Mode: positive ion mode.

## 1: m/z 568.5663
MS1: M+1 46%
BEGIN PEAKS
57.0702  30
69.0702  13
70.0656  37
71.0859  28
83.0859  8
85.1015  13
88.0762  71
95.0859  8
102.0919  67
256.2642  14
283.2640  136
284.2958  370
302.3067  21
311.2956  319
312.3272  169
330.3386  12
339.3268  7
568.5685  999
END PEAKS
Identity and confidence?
Composition C36H74NO3+; not identified further. Likely class: Fatty Acyls. (p = 0.99). Elutes at 700 s. Energy setting: 35.
Peaks:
57.0702 C4H9+
71.0859 C5H11+
283.2640 C18H35O2+
284.2958 C18H38NO+
302.3067 C18H40NO2+
311.2956 C20H39O2+
312.3272 C20H42NO+
568.5685 precursor

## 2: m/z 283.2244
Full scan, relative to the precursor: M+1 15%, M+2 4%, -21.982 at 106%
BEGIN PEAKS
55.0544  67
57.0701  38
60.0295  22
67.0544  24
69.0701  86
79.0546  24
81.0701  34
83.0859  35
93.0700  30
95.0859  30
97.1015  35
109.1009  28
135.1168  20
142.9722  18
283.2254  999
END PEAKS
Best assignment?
Likely formula C15H32O3 ([M+Na]+, ion C15H32NaO3+). Likely class: Organooxygen compounds. Another ion of the same compound would help confirm this. (p = 0.90). Elutes at 699 s. Energy setting: 35.
Peaks:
55.0544 C4H7+
57.0701 C4H9+
67.0544 C5H7+
69.0701 C5H9+
79.0546 C6H7+
81.0701 C6H9+
83.0859 C6H11+
93.0700 C7H9+
95.0859 C7H11+
97.1015 C7H13+
109.1009 C8H13+
135.1168 C10H15+
283.2254 precursor

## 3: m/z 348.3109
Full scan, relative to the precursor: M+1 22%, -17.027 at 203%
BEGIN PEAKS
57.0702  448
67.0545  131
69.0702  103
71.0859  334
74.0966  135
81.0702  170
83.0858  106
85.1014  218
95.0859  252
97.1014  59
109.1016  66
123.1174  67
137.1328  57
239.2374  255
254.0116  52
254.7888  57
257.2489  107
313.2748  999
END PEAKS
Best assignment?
Composition C19H42NO4+; not identified further. Likely class: Glycerolipids. (p = 1.00). Elutes at 711 s. Energy setting: 35.
Peaks:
57.0702 C4H9+
67.0545 C5H7+
69.0702 C5H9+
71.0859 C5H11+
81.0702 C6H9+
83.0858 C6H11+
85.1014 C6H13+
95.0859 C7H11+
97.1014 C7H13+
109.1016 C8H13+
123.1174 C9H15+
137.1328 C10H17+
239.2374 C16H31O+
257.2489 C16H33O2+ (C3H9NO2 lost)
313.2748 C19H37O3+ (H2O + NH3 lost)

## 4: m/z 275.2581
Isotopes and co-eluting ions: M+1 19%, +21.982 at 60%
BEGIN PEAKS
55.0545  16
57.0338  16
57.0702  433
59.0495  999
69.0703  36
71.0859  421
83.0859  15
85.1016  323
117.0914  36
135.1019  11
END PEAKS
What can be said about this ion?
Likely formula C16H34O3 ([M+H]+, ion C16H35O3+). (p = 0.99). Elutes at 706 s. Energy setting: 35.
Peaks:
57.0702 C4H9+
59.0495 C3H7O+
71.0859 C5H11+
85.1016 C6H13+
Possible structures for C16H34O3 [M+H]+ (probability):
1-(1-decoxypropan-2-yloxy)propan-2-ol, CCCCCCCCCCOCC(C)OCC(C)O: 0.11
CC(C)CCCC(C)CCOCC(C)OCC(C)O (in silico): 0.08
something else: 0.81

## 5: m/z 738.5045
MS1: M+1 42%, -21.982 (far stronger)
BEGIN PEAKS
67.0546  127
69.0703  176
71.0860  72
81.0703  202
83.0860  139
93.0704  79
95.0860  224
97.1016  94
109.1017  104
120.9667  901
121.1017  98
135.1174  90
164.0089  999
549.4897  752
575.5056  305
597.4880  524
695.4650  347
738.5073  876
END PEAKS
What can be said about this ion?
Likely formula C39H74NO8P ([M+Na]+, ion C39H74NNaO8P+). Likely class: Glycerophospholipids. (p = 0.93). Elutes at 706 s. Energy setting: 35.
Peaks:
67.0546 C5H7+
69.0703 C5H9+
71.0860 C5H11+
81.0703 C6H9+
83.0860 C6H11+
93.0704 C7H9+
95.0860 C7H11+
97.1016 C7H13+
109.1017 C8H13+
121.1017 C9H13+
135.1174 C10H15+
164.0089 C2H8NNaO4P+
549.4897 C35H65O4+
597.4880 C37H66NaO4+
695.4650 C37H69NaO8P+ (C2H5N lost)
738.5073 precursor

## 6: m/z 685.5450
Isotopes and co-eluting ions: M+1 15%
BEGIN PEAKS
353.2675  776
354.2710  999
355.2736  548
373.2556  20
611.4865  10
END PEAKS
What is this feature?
No confident match or formula. Elutes at 704 s. Energy setting: 35.

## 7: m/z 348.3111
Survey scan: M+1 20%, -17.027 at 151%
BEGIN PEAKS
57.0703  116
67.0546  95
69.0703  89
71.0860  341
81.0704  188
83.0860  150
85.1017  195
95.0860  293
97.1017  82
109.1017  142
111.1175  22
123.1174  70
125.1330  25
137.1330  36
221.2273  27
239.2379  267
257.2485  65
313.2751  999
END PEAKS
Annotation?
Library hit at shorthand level: MG 16:0 | C19H38O4 | [M+NH4]+. Class: monoacylglycerol. Elutes at 705 s. Energy setting: 35.
Peaks:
71.0860 C5H11+
81.0704 C6H9+
83.0860 C6H11+
85.1017 C6H13+
95.0860 C7H11+
97.1017 C7H13+
109.1017 C8H13+
111.1175 C8H15+
123.1174 C9H15+
125.1330 C9H17+
137.1330 C10H17+
239.2379 C16H31O+
257.2485 C16H33O2+ (C3H9NO2 lost)
313.2751 C19H37O3+ (H2O + NH3 lost)

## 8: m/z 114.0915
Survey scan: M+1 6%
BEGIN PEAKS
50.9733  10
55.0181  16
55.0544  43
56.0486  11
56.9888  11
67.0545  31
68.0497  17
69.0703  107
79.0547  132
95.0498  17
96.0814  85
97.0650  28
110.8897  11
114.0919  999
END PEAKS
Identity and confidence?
Composition C6H12NO+; not identified further. (p = 1.00). Elutes at 701 s. Energy setting: 35.
Peaks:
55.0181 C3H3O+ (C3H9N lost)
55.0544 C4H7+ (C2H5NO lost)
67.0545 C5H7+ (CH5NO lost)
68.0497 C4H6N+ (C2H6O lost)
69.0703 C5H9+ (CH3NO lost)
79.0547 C6H7+ (H2O + NH3 lost)
96.0814 C6H10N+ (H2O lost)
97.0650 C6H9O+ (NH3 lost)
114.0919 precursor

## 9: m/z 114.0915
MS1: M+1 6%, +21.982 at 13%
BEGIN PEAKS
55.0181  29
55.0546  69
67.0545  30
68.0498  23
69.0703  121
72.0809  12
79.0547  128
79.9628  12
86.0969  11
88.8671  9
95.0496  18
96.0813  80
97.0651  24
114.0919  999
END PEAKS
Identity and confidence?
Composition C6H12NO+; not identified further. (p = 1.00). Elutes at 711 s. Energy setting: 35.
Peaks:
55.0181 C3H3O+ (C3H9N lost)
55.0546 C4H7+ (C2H5NO lost)
67.0545 C5H7+ (CH5NO lost)
68.0498 C4H6N+ (C2H6O lost)
69.0703 C5H9+ (CH3NO lost)
72.0809 C4H10N+ (C2H2O lost)
79.0547 C6H7+ (H2O + NH3 lost)
86.0969 C5H12N+ (CO lost)
96.0813 C6H10N+ (H2O lost)
97.0651 C6H9O+ (NH3 lost)
114.0919 precursor

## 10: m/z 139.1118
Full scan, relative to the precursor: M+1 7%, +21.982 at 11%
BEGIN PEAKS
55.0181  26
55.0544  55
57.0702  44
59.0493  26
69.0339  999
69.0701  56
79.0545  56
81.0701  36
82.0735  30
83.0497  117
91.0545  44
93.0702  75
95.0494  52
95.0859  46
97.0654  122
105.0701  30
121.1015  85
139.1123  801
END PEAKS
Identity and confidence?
Putatively Isophorone (C9H14O, [M+H]+): CC1=CC(=O)CC(C)(C)C1. Class: Organic oxygen compounds > Organooxygen compounds. Elutes at 710 s. Energy setting: 35.
Peaks:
55.0544 C4H7+ (C5H8O lost)
69.0339 C4H5O+ (C5H10 lost)
79.0545 C6H7+ (C3H8O lost)
81.0701 C6H9+ (C3H6O lost)
83.0497 C5H7O+ (C4H8 lost)
91.0545 C7H7+ (C2H8O lost)
93.0702 C7H9+ (C2H6O lost)
95.0859 C7H11+ (C2H4O lost)
97.0654 C6H9O+ (C3H6 lost)
105.0701 C8H9+ (CH6O lost)
121.1015 C9H13+ (H2O lost)
139.1123 precursor

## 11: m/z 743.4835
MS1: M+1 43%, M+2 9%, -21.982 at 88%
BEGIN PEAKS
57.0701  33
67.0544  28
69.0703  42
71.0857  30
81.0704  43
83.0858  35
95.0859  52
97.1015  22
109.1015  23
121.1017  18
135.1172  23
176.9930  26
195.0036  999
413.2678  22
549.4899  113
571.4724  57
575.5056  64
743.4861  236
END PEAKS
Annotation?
Likely formula C38H73O10P ([M+Na]+, ion C38H73NaO10P+). Likely class: Glycerophospholipids. (p = 0.99). Elutes at 710 s. Energy setting: 35.
Peaks:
69.0703 C5H9+
81.0704 C6H9+
95.0859 C7H11+
195.0036 C3H9NaO6P+
549.4899 C35H65O4+
571.4724 C35H64NaO4+
743.4861 precursor

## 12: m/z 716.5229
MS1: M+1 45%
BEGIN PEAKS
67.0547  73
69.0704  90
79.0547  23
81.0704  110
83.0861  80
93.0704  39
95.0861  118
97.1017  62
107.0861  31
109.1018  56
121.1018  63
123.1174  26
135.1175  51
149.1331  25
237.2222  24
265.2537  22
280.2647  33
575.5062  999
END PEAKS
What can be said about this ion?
PE 34:2, C39H74NO8P, [M+H]+; phosphatidylethanolamine by its class-specific fragments. Elutes at 707 s. Energy setting: 35.
Peaks:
67.0547 C5H7+
69.0704 C5H9+
81.0704 C6H9+
83.0861 C6H11+
95.0861 C7H11+
97.1017 C7H13+
109.1018 C8H13+
121.1018 C9H13+
135.1175 C10H15+
575.5062 C37H67O4+

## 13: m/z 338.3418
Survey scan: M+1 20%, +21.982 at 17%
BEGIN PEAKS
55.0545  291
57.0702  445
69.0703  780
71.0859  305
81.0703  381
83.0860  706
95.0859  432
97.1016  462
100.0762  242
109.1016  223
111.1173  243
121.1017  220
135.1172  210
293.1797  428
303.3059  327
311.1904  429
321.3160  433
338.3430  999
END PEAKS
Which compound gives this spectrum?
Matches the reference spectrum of FA 22:1 amide: C22H43NO, ion [M+H]+. Belongs to fatty acid amide. Elutes at 699 s. Energy setting: 35.
Peaks:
55.0545 C4H7+
57.0702 C4H9+
69.0703 C5H9+
71.0859 C5H11+
81.0703 C6H9+
83.0860 C6H11+
95.0859 C7H11+
97.1016 C7H13+
100.0762 C5H10NO+
109.1016 C8H13+
111.1173 C8H15+
121.1017 C9H13+
135.1172 C10H15+
303.3059 C22H39+ (H2O + NH3 lost)
321.3160 C22H41O+ (NH3 lost)
338.3430 precursor

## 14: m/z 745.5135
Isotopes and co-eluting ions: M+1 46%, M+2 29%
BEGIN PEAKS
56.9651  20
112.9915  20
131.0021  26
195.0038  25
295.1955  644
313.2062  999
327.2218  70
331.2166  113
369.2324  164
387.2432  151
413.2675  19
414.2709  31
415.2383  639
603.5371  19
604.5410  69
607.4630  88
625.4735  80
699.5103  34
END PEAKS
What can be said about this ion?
Not annotated. Elutes at 702 s. Energy setting: 35.

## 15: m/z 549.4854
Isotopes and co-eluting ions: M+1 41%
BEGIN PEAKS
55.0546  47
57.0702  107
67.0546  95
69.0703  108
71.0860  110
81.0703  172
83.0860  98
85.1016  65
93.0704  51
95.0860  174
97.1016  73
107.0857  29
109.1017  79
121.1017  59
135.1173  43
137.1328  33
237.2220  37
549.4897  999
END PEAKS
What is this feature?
Likely formula C35H66O5 ([M+H-H2O]+, ion C35H65O4+). Likely class: Glycerolipids. (p = 0.97). Elutes at 705 s. Energy setting: 35.
Peaks:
55.0546 C4H7+
57.0702 C4H9+
67.0546 C5H7+
69.0703 C5H9+
71.0860 C5H11+
81.0703 C6H9+
83.0860 C6H11+
85.1016 C6H13+
93.0704 C7H9+
95.0860 C7H11+
97.1016 C7H13+
107.0857 C8H11+
109.1017 C8H13+
121.1017 C9H13+
135.1173 C10H15+
137.1328 C10H17+
237.2220 C16H29O+
549.4897 precursor

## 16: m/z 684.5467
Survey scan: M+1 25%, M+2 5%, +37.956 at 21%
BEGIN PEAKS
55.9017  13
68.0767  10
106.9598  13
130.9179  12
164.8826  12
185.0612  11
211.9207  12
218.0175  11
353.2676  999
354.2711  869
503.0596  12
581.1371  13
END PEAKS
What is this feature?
Not annotated. Elutes at 707 s. Energy setting: 35.

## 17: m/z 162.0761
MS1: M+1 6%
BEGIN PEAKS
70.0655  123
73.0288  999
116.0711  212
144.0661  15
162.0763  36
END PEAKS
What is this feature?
Composition C6H12NO4+; not identified further. (p = 0.99). Elutes at 701 s. Energy setting: 35.
Peaks:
70.0655 C4H8N+ (C2H4O4 lost)
73.0288 C3H5O2+ (C3H7NO2 lost)
116.0711 C5H10NO2+ (CH2O2 lost)
162.0763 precursor

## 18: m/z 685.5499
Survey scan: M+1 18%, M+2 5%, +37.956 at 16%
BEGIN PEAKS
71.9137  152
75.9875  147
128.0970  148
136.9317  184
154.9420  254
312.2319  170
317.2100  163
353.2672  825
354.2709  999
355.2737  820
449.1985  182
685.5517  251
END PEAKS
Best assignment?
No annotation. Elutes at 708 s. Energy setting: 35.

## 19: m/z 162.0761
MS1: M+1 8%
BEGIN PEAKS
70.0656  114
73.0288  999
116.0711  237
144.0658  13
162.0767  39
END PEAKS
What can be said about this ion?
Composition C6H12NO4+; not identified further. (p = 0.99). Elutes at 709 s. Energy setting: 35.
Peaks:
70.0656 C4H8N+ (C2H4O4 lost)
73.0288 C3H5O2+ (C3H7NO2 lost)
116.0711 C5H10NO2+ (CH2O2 lost)
162.0767 precursor

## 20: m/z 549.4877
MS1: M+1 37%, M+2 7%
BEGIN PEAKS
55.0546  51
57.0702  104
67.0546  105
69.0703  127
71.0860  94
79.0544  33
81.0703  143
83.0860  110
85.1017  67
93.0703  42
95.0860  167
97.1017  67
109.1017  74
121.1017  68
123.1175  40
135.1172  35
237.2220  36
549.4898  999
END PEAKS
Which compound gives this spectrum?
Composition C35H65O4+; not identified further. Likely class: Glycerolipids. (p = 1.00). Elutes at 709 s. Energy setting: 35.
Peaks:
55.0546 C4H7+
57.0702 C4H9+
67.0546 C5H7+
69.0703 C5H9+
71.0860 C5H11+
79.0544 C6H7+
81.0703 C6H9+
83.0860 C6H11+
85.1017 C6H13+
93.0703 C7H9+
95.0860 C7H11+
97.1017 C7H13+
109.1017 C8H13+
121.1017 C9H13+
123.1175 C9H15+
135.1172 C10H15+
237.2220 C16H29O+
549.4898 precursor

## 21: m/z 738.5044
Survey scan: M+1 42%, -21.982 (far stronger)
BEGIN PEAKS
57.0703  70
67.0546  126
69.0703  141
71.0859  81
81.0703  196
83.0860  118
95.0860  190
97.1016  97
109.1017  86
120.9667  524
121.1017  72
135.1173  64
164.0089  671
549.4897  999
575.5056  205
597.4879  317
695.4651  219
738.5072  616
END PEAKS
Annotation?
Likely formula C39H74NO8P ([M+Na]+, ion C39H74NNaO8P+). Likely class: Glycerophospholipids. (p = 0.93). Elutes at 701 s. Energy setting: 35.
Peaks:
57.0703 C4H9+
67.0546 C5H7+
69.0703 C5H9+
71.0859 C5H11+
81.0703 C6H9+
83.0860 C6H11+
95.0860 C7H11+
97.1016 C7H13+
109.1017 C8H13+
121.1017 C9H13+
135.1173 C10H15+
164.0089 C2H8NNaO4P+
549.4897 C35H65O4+
575.5056 C37H67O4+
597.4879 C37H66NaO4+
695.4651 C37H69NaO8P+ (C2H5N lost)
738.5072 precursor

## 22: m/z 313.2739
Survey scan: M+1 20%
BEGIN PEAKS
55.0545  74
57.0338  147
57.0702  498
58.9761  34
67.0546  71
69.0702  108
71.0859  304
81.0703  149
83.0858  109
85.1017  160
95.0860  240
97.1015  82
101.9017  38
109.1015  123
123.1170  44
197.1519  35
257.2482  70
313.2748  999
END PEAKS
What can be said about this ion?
Composition C19H37O3+; not identified further. Likely class: Glycerolipids. (p = 1.00). Elutes at 707 s. Energy setting: 35.
Peaks:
55.0545 C4H7+
57.0338 C3H5O+
57.0702 C4H9+
67.0546 C5H7+
69.0702 C5H9+
71.0859 C5H11+
81.0703 C6H9+
83.0858 C6H11+
85.1017 C6H13+
95.0860 C7H11+
97.1015 C7H13+
109.1015 C8H13+
123.1170 C9H15+
257.2482 C16H33O2+ (C3H4O lost)
313.2748 precursor

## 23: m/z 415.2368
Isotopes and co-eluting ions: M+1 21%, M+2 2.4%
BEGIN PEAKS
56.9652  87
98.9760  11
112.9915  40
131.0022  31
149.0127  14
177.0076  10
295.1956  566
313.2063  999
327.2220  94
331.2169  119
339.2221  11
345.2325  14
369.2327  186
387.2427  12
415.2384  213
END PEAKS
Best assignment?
No confident match or formula. Elutes at 700 s. Energy setting: 35.

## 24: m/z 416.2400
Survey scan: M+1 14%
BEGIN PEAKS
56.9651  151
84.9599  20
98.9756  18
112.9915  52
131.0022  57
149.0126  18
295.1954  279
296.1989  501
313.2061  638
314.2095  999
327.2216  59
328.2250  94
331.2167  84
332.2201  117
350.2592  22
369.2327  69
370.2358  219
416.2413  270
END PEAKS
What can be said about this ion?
Not annotated. Elutes at 703 s. Energy setting: 35.

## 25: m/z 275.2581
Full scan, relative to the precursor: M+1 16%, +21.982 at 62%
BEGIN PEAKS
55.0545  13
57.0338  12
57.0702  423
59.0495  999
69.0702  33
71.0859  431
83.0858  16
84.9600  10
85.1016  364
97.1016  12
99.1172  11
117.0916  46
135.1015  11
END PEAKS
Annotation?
Likely formula C16H34O3 ([M+H]+, ion C16H35O3+). (p = 0.99). Elutes at 710 s. Energy setting: 35.
Peaks:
57.0702 C4H9+
59.0495 C3H7O+
71.0859 C5H11+
85.1016 C6H13+
117.0916 C6H13O2+
Possible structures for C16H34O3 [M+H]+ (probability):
1-(1-decoxypropan-2-yloxy)propan-2-ol, CCCCCCCCCCOCC(C)OCC(C)O: 0.11
CC(C)CCCC(C)CCOCC(C)OCC(C)O (in silico): 0.08
something else: 0.81

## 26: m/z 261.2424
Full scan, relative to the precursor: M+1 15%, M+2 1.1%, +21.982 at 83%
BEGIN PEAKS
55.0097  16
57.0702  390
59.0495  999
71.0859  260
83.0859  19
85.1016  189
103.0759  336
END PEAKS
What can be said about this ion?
Likely formula C15H32O3 ([M+H]+, ion C15H33O3+). Likely class: Organooxygen compounds. (p = 0.97). Elutes at 710 s. Energy setting: 35.
Peaks:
57.0702 C4H9+
59.0495 C3H7O+
71.0859 C5H11+
85.1016 C6H13+
103.0759 C5H11O2+
Possible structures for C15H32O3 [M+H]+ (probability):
1-[2-(2-methoxyethoxy)ethoxy]decane, CCCCCCCCCCOCCOCCOC: 0.45
something else: 0.55

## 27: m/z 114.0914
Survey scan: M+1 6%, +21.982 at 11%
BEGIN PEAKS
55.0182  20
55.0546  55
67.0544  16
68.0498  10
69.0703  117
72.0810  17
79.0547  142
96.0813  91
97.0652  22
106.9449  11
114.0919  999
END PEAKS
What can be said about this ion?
Composition C6H12NO+; not identified further. (p = 1.00). Elutes at 706 s. Energy setting: 35.
Peaks:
55.0182 C3H3O+ (C3H9N lost)
55.0546 C4H7+ (C2H5NO lost)
67.0544 C5H7+ (CH5NO lost)
68.0498 C4H6N+ (C2H6O lost)
69.0703 C5H9+ (CH3NO lost)
72.0810 C4H10N+ (C2H2O lost)
79.0547 C6H7+ (H2O + NH3 lost)
96.0813 C6H10N+ (H2O lost)
97.0652 C6H9O+ (NH3 lost)
114.0919 precursor

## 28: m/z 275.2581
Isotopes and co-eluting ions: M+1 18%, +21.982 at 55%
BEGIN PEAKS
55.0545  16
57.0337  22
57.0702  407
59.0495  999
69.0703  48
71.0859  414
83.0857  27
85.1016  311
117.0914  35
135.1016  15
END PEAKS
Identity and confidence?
Likely formula C16H34O3 ([M+H]+, ion C16H35O3+). (p = 0.99). Elutes at 698 s. Energy setting: 35.
Peaks:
57.0702 C4H9+
59.0495 C3H7O+
69.0703 C5H9+
71.0859 C5H11+
85.1016 C6H13+
Possible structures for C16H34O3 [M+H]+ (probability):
1-(1-decoxypropan-2-yloxy)propan-2-ol, CCCCCCCCCCOCC(C)OCC(C)O: 0.11
CC(C)CCCC(C)CCOCC(C)OCC(C)O (in silico): 0.08
something else: 0.81

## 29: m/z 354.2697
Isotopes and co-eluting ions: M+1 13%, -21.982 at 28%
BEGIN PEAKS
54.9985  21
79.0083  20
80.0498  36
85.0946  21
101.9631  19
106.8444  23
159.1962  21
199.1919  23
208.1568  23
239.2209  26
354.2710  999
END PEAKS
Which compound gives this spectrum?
No confident match or formula. Elutes at 709 s. Energy setting: 35.

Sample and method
Species: Vibrio cholerae
Acquired on: Thermo Fusion Orbitrap
Method: rp pos
Strain: N16961 background
Material: bacterial cells
This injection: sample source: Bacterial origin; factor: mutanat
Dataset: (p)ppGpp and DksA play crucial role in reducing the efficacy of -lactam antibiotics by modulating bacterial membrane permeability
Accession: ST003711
